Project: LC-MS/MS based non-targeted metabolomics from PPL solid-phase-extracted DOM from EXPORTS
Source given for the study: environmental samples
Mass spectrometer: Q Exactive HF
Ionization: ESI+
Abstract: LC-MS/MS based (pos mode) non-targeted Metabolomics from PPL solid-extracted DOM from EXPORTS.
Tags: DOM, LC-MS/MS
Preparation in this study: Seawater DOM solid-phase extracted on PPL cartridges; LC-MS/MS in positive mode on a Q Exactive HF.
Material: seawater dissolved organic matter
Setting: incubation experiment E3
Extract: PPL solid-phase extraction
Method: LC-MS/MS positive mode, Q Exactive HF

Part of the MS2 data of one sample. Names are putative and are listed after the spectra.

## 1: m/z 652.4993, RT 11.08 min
#1 55.0549 4
#2 57.0705 7 (C4H9+)
#3 69.0705 5 (C5H9+)
#4 71.0862 5 (C5H11+)
#5 74.0970 30
#6 81.0705 4
#7 83.0858 5 (C6H11+)
#8 87.0442 4
#9 89.0601 22
#10 95.0859 3
#11 97.1014 4
#12 109.1016 5 (C8H13+)
#13 133.0858 9
#14 154.1227 4 (C9H16NO+)
#15 171.1499 4
#16 177.1128 3
#17 224.2813 5
#18 309.2787 100 (C20H37O2+)
#19 309.3102 2
#20 558.6083 4
## 2: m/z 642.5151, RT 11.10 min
#1 55.0550 1
#2 57.0706 26 (C4H9+)
#3 69.0705 3
#4 71.0861 28 (C5H11+)
#5 73.0653 8 (C4H9O+)
#6 74.0970 3
#7 83.0860 4
#8 85.1017 20 (C6H13+)
#9 87.0446 6 (C4H7O2+)
#10 89.0602 100 (C4H9O2+)
#11 97.1016 4
#12 99.1170 3
#13 107.0707 2
#14 111.1171 2
#15 113.1328 1
#16 117.0912 5 (C6H13O2+)
#17 125.1328 1
#18 127.1483 1
#19 130.0862 2
#20 131.0705 1
#21 133.0860 39 (C6H13O3+)
#22 177.1120 10 (C8H17O4+)
## 3: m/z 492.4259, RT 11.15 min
#1 57.0705 11 (C4H9+)
#2 74.0970 100 (C4H12N+)
#3 81.0704 3
#4 210.1855 25 (C13H24NO+)
#5 211.1879 16
#6 216.8651 7
#7 216.8908 17
#8 299.9458 3
#9 303.3298 8
## 4: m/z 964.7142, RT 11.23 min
#1 69.0705 3
#2 71.0862 25 (C5H11+)
#3 73.0654 11 (C4H9O+)
#4 74.0971 3
#5 83.0861 5 (C6H11+)
#6 85.1018 18 (C6H13+)
#7 87.0445 14 (C4H7O2+)
#8 89.0602 100 (C4H9O2+)
#9 97.1016 7 (C7H13+)
#10 99.1169 2
#11 101.0602 2
#12 107.0706 2
#13 111.1171 2
#14 113.1331 2
#15 115.0758 1
#16 117.0913 9 (C6H13O2+)
#17 130.0864 4
#18 131.0704 3
#19 133.0860 38 (C6H13O3+)
#20 141.1632 1
#21 174.0852 1
#22 177.1120 9 (C8H17O4+)
## 5: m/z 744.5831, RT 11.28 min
#1 55.0549 2
#2 57.0706 33 (C4H9+)
#3 69.0705 4 (C5H9+)
#4 71.0861 30 (C5H11+)
#5 73.0654 10 (C4H9O+)
#6 74.0970 28
#7 83.0861 5 (C6H11+)
#8 85.1017 20 (C6H13+)
#9 87.0446 10 (C4H7O2+)
#10 89.0602 100 (C4H9O2+)
#11 91.0758 1
#12 97.1016 5 (C7H13+)
#13 99.1173 3
#14 107.0706 2
#15 111.1171 3
#16 113.1328 1
#17 117.0912 6 (C6H13O2+)
#18 125.1327 1
#19 130.0864 3
#20 131.0706 2
#21 133.0860 37 (C6H13O3+)
#22 177.1122 9 (C8H17O4+)
## 6: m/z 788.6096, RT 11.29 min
#1 55.0549 2
#2 57.0705 31 (C4H9+)
#3 59.0498 2
#4 69.0705 4
#5 71.0861 32 (C5H11+)
#6 73.0290 1
#7 73.0654 10 (C4H9O+)
#8 74.0970 73
#9 75.1004 1
#10 83.0860 4 (C6H11+)
#11 85.1017 21 (C6H13+)
#12 87.0445 11 (C4H7O2+)
#13 89.0602 100 (C4H9O2+)
#14 91.0758 1
#15 97.1014 6 (C7H13+)
#16 99.1172 4
#17 107.0705 2
#18 111.1172 3
#19 113.1330 2
#20 117.0911 7 (C6H13O2+)
#21 130.0867 3
#22 131.0706 3
#23 132.0552 2
#24 133.0860 40 (C6H13O3+)
#25 135.1016 1
#26 177.1121 10 (C8H17O4+)
#27 303.3283 2
#28 386.2737 2
## 7: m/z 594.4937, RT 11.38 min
#1 55.0549 8 (C4H7+)
#2 57.0705 18 (C4H9+)
#3 67.0548 4
#4 69.0705 25 (C5H9+)
#5 71.0861 9 (C5H11+)
#6 73.0654 6 (C4H9O+)
#7 74.0970 54
#8 81.0705 9 (C6H9+)
#9 83.0860 22 (C6H11+)
#10 85.1018 7 (C6H13+)
#11 87.0444 4
#12 89.0602 100
#13 95.0858 12 (C7H11+)
#14 97.1017 22 (C7H13+)
#15 107.0702 4
#16 109.1015 8 (C8H13+)
#17 111.1173 11 (C8H15+)
#18 117.0917 3
#19 123.1170 2
#20 125.1325 5 (C9H17+)
#21 130.0862 4
#22 133.0860 44
#23 137.1326 2
#24 139.1478 2
#25 177.1117 9
#26 303.3151 2
#27 327.2003 2
#28 340.9245 2
#29 495.4348 2
#30 581.1626 2
## 8: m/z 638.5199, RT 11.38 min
#1 57.0705 22 (C4H9+)
#2 69.0704 7 (C5H9+)
#3 71.0862 7 (C5H11+)
#4 74.0970 100
#5 81.0704 4
#6 83.0859 6 (C6H11+)
#7 85.1017 7 (C6H13+)
#8 89.0602 38
#9 95.0864 3
#10 97.1016 6 (C7H13+)
#11 120.0214 2
#12 133.0855 10
#13 198.1488 11 (C11H20NO2+)
#14 199.1519 9
#15 303.3301 6
#16 310.3085 3
#17 328.2126 3
#18 436.4249 4
## 9: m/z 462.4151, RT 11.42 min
#1 55.0550 7 (C4H7+)
#2 57.0705 16 (C4H9+)
#3 69.0705 21 (C5H9+)
#4 71.0490 6 (C4H7O+)
#5 71.0860 7 (C5H11+)
#6 74.0971 43
#7 75.1008 6
#8 81.0701 7 (C6H9+)
#9 83.0861 26 (C6H11+)
#10 89.0602 100
#11 97.1014 24 (C7H13+)
#12 109.1017 8 (C8H13+)
#13 111.1172 15 (C8H15+)
#14 132.0551 9
#15 133.0862 43
#16 177.1122 8
#17 179.0211 6
#18 184.0437 6
#19 195.1227 14 (C8H19O5+)
#20 303.3300 12
## 10: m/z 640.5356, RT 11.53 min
#1 57.0705 85 (C4H9+)
#2 59.0497 30 (C3H7O+)
#3 69.0705 15 (C5H9+)
#4 71.0861 94 (C5H11+)
#5 73.0654 13 (C4H9O+)
#6 74.0970 91
#7 82.9752 6
#8 83.0859 9 (C6H11+)
#9 85.1017 50 (C6H13+)
#10 87.0447 11 (C4H7O2+)
#11 87.0810 14 (C5H11O+)
#12 89.0602 100
#13 97.1017 13 (C7H13+)
#14 99.1169 9 (C7H15+)
#15 103.0754 7 (C5H11O2+)
#16 110.8596 6
#17 117.0912 13 (C6H13O2+)
#18 131.1069 8 (C7H15O2+)
#19 133.0861 11
#20 171.1494 7
#21 177.1125 7
#22 303.3344 11
#23 304.1390 7
#24 572.9573 7
## 11: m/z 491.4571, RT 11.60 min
#1 56.0502 2
#2 67.0548 2
#3 69.0703 2
#4 74.0969 2
#5 81.0705 4
#6 83.0862 2
#7 93.0701 3
#8 95.0859 4 (C7H11+)
#9 96.8720 1
#10 168.7956 2
#11 210.1617 3
#12 210.1852 100 (C13H24NO+)
#13 210.2085 2
#14 217.0171 11
#15 227.2117 13 (C13H27N2O+)
#16 229.9529 2
#17 303.3361 3
## 12: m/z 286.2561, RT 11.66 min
#1 57.0706 6 (C4H9+)
#2 62.0066 3
#3 71.0861 3
#4 90.0377 1
#5 118.0687 13 (C5H12NS+)
#6 132.0842 4 (C6H14NS+)
#7 174.1311 80 (C9H20NS+)
#8 286.2561 100 (C17H36NS+ (precursor))
## 13: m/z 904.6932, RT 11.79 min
#1 69.0705 4
#2 71.0862 28 (C5H11+)
#3 73.0290 1
#4 73.0654 10 (C4H9O+)
#5 83.0861 5 (C6H11+)
#6 85.1017 19 (C6H13+)
#7 87.0446 15 (C4H7O2+)
#8 89.0602 100 (C4H9O2+)
#9 91.0758 1
#10 97.1016 6 (C7H13+)
#11 99.1173 3
#12 107.0706 2
#13 111.1171 3
#14 113.1327 1
#15 117.0913 7 (C6H13O2+)
#16 125.1330 1
#17 130.0867 3
#18 131.0706 2
#19 133.0861 36 (C6H13O3+)
#20 175.0965 1
#21 177.1123 9 (C8H17O4+)
## 14: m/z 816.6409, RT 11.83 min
#1 57.0706 27 (C4H9+)
#2 69.0705 4
#3 71.0862 28 (C5H11+)
#4 73.0654 10 (C4H9O+)
#5 74.0972 1
#6 83.0862 5 (C6H11+)
#7 85.1018 19 (C6H13+)
#8 87.0446 12 (C4H7O2+)
#9 89.0602 100 (C4H9O2+)
#10 91.0759 1
#11 97.1017 6 (C7H13+)
#12 99.1173 3
#13 107.0707 2
#14 111.1172 3
#15 113.1330 1
#16 117.0913 6 (C6H13O2+)
#17 125.1328 1
#18 130.0864 3
#19 131.0706 3
#20 133.0861 37 (C6H13O3+)
#21 177.1123 9 (C8H17O4+)
## 15: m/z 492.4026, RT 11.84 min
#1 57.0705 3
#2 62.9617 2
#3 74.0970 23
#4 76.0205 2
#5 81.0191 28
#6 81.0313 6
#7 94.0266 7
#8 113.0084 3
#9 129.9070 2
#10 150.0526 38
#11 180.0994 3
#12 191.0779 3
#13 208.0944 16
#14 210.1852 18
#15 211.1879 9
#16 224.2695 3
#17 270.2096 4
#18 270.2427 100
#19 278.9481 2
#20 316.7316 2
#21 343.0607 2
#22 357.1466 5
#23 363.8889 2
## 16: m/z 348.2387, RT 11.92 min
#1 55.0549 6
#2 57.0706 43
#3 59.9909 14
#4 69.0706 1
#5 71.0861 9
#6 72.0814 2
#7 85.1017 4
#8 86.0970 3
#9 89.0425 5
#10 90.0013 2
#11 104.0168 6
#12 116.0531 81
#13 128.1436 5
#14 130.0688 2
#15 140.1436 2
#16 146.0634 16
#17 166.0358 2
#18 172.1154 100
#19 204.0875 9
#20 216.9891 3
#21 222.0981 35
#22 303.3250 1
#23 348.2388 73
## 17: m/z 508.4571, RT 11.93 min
#1 55.0549 1
#2 57.0706 28 (C4H9+)
#3 69.0705 4
#4 71.0861 29 (C5H11+)
#5 73.0655 5 (C4H9O+)
#6 74.0970 12
#7 83.0861 4 (C6H11+)
#8 85.1017 21 (C6H13+)
#9 87.0445 2
#10 89.0602 100
#11 97.1015 5 (C7H13+)
#12 99.1170 3
#13 107.0703 2
#14 111.1171 2
#15 113.1328 2
#16 117.0915 2
#17 127.1480 1
#18 130.0864 3
#19 133.0860 38
#20 151.0965 3
#21 177.1124 6
#22 195.1230 2
#23 216.9570 1
#24 216.9822 5
#25 239.1495 8 (C10H23O6+)
#26 239.2372 1
#27 303.3199 1
## 18: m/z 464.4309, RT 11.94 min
#1 55.0549 2
#2 57.0705 31 (C4H9+)
#3 71.0862 26 (C5H11+)
#4 73.0653 4
#5 74.0971 27
#6 83.0861 4
#7 85.1016 18 (C6H13+)
#8 89.0602 100
#9 106.8886 2
#10 107.0706 7 (C4H11O3+)
#11 111.1165 2
#12 132.9670 2
#13 133.0860 30
#14 151.0960 6 (C6H15O4+)
#15 177.1129 6
#16 192.8496 2
#17 195.1228 14 (C8H19O5+)
#18 217.2551 13
#19 219.8991 2
#20 303.3276 4
#21 357.1459 16

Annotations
1 (652.4993): The ion is C34H70NO10+.
2 (642.5151): C33H72NO10+; most likely C33H68O10 as [M+NH4]+. No structure assigned.
Candidates for C33H68O10 [M+NH4]+, with the chance of each: CCCCCCCCCCCCCCCOCCOCCOCCOCCOCCOCCOCCOCCOCCO (30%) | something else (70%)
3 (492.4259): The ion is C27H58NO6+. Another ion of the same compound would help confirm this.
4 (964.7142): C48H102NO17+; most likely C48H98O17 as [M+NH4]+. No structure assigned.
Candidates for C48H98O17 [M+NH4]+, with the chance of each: CCCCCCCCCCCCCCCCOCCOCCOCCOCCOCCOCCOCCOCCOCCOCCOCCOCCOCCOCCOCCOCCO (30%) | something else (70%)
5 (744.5831): The ion is C38H82NO12+.
6 (788.6096): The ion is C40H86NO13+. Class: Organooxygen compounds.
7 (594.4937): The ion is C32H68NO8+. Class: Organooxygen compounds. Estimated probability 0.91.
8 (638.5199): The ion is C34H72NO9+.
9 (462.4151): The ion is C26H56NO5+.
10 (640.5356): The ion is C34H74NO9+. Class: Organooxygen compounds.
11 (491.4571): The ion is C31H59N2O2+. Estimated probability 0.95.
12 (286.2561): The ion is C17H36NS+. Estimated probability 0.99.
13 (904.6932): C46H98NO15+; most likely C46H94O15 as [M+NH4]+. No structure assigned. Estimated probability 0.95.
Candidates for C46H94O15 [M+NH4]+, with the chance of each: CCCCCCCCCCCCCCCCCCOCCOCCOCCOCCOCCOCCOCCOCCOCCOCCOCCOCCOCCOCCO (49%) | something else (51%)
14 (816.6409): C42H90NO13+; most likely C42H86O13 as [M+NH4]+. No structure assigned. Class: Organooxygen compounds.
Candidates for C42H86O13 [M+NH4]+, with the chance of each: CCCCCCCCCCCCCCCCCCOCCOCCOCCOCCOCCOCCOCCOCCOCCOCCOCCOCCO (49%) | something else (51%)
15 (492.4026): No confident match or formula.
16 (348.2387): Not annotated.
17 (508.4571): C28H62NO6+; most likely C28H58O6 as [M+NH4]+. No structure assigned. Estimated probability 0.93.
Candidates for C28H58O6 [M+NH4]+, with the chance of each: 2-[2-[2-[2-(2-octadecoxyethoxy)ethoxy]ethoxy]ethoxy]ethanol, CCCCCCCCCCCCCCCCCCOCCOCCOCCOCCOCCO (49%) | something else (51%)
18 (464.4309): The ion is C26H58NO5+.
